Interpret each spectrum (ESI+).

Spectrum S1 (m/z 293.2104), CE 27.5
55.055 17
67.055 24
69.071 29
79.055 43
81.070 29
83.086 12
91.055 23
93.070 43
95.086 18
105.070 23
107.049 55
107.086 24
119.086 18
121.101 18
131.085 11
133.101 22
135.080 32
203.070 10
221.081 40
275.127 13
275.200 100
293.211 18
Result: Main product ions: 275.200 C18H27O2+, 107.049 C7H7O+, 93.070 C7H9+, 79.055 C6H7+. The ion is C18H29O3+. Estimated probability 0.99.

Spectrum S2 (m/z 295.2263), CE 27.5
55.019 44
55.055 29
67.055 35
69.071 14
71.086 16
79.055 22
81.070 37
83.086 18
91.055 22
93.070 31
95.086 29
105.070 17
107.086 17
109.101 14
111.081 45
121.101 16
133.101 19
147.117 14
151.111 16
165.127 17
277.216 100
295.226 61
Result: Peaks explained: 277.216 C18H29O2+, 111.081 C7H11O+, 93.070 C7H9+, 81.070 C6H9+, 67.055 C5H7+, 55.019 C3H3O+. The ion is C18H31O3+. Estimated probability 1.00.

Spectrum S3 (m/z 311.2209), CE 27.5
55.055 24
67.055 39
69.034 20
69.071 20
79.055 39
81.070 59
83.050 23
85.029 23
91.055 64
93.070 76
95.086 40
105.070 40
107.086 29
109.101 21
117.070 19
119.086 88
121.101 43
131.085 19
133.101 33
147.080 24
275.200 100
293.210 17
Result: The ion is C18H31O4+. Likely class: Fatty Acyls. Estimated probability 1.00.

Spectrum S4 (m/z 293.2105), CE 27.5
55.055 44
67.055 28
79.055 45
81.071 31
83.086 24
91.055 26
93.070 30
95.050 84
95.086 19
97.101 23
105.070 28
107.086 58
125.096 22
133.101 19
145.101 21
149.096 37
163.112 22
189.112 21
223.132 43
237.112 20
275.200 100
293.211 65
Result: The ion is C18H29O3+. Likely class: Fatty Acyls. Estimated probability 1.00.

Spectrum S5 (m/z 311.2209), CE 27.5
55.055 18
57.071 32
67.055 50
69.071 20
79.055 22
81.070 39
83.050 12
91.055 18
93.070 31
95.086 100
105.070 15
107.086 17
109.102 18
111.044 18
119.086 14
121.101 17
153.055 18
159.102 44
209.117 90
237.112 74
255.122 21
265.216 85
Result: Main product ions: 265.216 C17H29O2+, 209.117 C12H17O3+, 95.086 C7H11+, 67.055 C5H7+. The ion is C18H31O4+. Estimated probability 1.00.

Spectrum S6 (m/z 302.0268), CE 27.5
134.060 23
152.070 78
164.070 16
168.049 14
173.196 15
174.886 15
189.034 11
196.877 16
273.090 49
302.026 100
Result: No annotation.

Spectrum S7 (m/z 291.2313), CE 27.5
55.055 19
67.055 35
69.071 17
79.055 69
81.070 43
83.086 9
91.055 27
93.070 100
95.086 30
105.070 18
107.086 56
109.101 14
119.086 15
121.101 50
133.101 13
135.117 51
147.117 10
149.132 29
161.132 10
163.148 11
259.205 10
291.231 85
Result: Assigned ions: 135.117 C10H15+, 121.101 C9H13+, 107.086 C8H11+, 93.070 C7H9+, 81.070 C6H9+, 79.055 C6H7+. The ion is C19H31O2+. Likely class: Fatty Acyls. Estimated probability 1.00.

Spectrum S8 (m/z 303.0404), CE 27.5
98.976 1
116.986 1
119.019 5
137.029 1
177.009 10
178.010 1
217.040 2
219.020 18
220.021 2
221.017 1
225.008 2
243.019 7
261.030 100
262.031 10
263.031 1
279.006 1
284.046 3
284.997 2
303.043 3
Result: Unassigned.

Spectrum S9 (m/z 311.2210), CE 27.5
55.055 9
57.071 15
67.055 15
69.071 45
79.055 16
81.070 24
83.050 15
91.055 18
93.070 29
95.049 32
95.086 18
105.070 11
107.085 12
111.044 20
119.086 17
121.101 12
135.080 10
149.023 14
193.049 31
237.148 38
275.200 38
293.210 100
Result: The ion is C18H31O4+. Estimated probability 1.00.

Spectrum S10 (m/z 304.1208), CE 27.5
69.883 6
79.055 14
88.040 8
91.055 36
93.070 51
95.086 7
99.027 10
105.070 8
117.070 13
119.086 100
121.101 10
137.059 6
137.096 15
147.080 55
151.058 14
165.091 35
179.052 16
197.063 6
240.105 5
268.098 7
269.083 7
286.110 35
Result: The ion is C13H22NO5S+. Estimated probability 1.00.

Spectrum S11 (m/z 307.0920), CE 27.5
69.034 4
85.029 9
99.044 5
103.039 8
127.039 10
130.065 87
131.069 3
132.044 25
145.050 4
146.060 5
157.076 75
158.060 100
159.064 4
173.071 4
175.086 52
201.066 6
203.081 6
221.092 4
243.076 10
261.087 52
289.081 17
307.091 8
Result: Peaks explained: 261.087 C13H13N2O4+, 175.086 C10H11N2O+, 158.060 C10H8NO+, 157.076 C10H9N2+, 132.044 C8H6NO+, 130.065 C9H8N+. Ion C14H15N2O6+, likely [M+H]+ of C14H14N2O6; structure open. Estimated probability 0.97.

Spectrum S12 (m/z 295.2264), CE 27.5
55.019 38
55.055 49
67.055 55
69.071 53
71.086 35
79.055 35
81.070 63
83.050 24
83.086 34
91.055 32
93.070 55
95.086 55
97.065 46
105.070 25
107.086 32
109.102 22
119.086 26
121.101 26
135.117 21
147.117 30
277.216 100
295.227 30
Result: The ion is C18H31O3+. Estimated probability 1.00.

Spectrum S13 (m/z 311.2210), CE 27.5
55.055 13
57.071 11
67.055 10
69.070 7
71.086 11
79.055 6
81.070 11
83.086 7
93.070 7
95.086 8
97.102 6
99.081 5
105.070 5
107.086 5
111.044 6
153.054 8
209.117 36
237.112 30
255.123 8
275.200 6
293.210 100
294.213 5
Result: The ion is C18H31O4+. Estimated probability 1.00.

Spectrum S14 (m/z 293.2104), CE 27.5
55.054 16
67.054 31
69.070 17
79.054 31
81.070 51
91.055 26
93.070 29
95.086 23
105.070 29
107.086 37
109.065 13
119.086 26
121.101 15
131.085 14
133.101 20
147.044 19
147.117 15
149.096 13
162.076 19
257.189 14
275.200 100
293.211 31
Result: The ion is C18H29O3+. Estimated probability 0.99.

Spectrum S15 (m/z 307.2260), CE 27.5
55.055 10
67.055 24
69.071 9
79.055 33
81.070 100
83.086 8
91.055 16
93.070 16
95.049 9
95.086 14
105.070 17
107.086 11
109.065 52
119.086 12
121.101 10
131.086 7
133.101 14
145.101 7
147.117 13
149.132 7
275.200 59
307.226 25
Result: Fragment formulas: 275.200 C18H27O2+, 81.070 C6H9+. The ion is C19H31O3+. Estimated probability 1.00.

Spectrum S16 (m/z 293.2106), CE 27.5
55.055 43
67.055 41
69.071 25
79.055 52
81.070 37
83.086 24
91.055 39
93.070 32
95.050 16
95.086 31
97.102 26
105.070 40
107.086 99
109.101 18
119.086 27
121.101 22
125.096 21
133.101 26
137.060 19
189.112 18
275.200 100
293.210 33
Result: The ion is C18H29O3+. Likely class: Fatty Acyls. Estimated probability 1.00.

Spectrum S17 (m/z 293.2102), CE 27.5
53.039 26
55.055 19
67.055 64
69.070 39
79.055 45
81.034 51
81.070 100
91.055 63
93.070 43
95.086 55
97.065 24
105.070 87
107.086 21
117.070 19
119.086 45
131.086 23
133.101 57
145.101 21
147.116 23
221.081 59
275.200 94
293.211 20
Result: Main product ions: 275.200 C18H27O2+, 81.070 C6H9+. The ion is C18H29O3+. Likely class: Fatty Acyls. Estimated probability 1.00.

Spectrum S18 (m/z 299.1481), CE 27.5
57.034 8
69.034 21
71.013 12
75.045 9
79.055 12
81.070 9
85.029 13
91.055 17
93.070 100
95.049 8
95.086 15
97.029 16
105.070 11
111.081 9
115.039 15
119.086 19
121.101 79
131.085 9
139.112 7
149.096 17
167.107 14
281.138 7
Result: The ion is C15H23O6+. Estimated probability 1.00.

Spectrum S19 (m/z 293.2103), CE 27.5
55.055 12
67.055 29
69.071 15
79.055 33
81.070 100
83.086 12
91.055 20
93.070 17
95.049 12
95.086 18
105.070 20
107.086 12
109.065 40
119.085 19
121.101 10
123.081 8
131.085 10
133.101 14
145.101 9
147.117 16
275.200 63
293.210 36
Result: The ion is C18H29O3+. Likely class: Fatty Acyls. Estimated probability 1.00.

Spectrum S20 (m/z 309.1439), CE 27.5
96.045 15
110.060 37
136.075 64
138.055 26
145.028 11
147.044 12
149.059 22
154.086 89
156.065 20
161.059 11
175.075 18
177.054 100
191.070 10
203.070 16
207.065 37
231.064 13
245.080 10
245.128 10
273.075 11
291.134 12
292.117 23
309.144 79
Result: Peaks explained: 177.054 C10H9O3+, 154.086 C8H12NO2+. The ion is C15H21N2O5+. Estimated probability 0.98.

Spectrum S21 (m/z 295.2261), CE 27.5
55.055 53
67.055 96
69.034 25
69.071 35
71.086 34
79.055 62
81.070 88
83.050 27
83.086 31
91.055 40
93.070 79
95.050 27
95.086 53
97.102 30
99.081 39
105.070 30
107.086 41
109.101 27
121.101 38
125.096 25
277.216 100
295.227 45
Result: Fragment formulas: 277.216 C18H29O2+, 81.070 C6H9+, 67.055 C5H7+. The ion is C18H31O3+. Estimated probability 1.00.

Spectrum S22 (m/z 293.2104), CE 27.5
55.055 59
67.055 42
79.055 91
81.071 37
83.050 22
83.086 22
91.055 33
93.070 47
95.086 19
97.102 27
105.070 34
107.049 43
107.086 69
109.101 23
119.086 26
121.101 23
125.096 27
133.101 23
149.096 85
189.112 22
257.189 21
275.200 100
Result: Main product ions: 275.200 C18H27O2+, 149.096 C10H13O+, 107.086 C8H11+, 79.055 C6H7+. Ion C18H29O3+, likely [M+H]+ of C18H28O3; structure open. Estimated probability 0.76.

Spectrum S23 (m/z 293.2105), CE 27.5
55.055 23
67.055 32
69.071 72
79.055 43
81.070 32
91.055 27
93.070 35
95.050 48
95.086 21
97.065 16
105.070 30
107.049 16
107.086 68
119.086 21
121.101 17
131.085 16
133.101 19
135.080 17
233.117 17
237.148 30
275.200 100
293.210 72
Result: Fragments: 275.200 C18H27O2+, 69.071 C5H9+. The ion is C18H29O3+. Estimated probability 0.99.

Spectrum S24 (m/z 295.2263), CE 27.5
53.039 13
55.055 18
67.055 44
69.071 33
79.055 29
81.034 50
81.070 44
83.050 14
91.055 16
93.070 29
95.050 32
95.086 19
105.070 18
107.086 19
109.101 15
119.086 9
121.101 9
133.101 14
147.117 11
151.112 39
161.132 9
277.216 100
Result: The ion is C18H31O3+. Estimated probability 1.00.

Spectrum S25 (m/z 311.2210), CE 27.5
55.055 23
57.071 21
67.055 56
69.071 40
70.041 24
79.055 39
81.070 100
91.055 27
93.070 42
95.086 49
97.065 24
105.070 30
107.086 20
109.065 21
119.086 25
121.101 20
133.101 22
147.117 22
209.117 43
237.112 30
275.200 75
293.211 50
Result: Fragments: 275.200 C18H27O2+, 81.070 C6H9+, 67.055 C5H7+. The ion is C18H31O4+. Estimated probability 1.00.

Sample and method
Species named by the depositors: Pithecellobium dulce
Mass spectrometer: Q Exactive
Study: Reference metabolome of Pithecellobium dulce, several tissues, redundant spectra removed
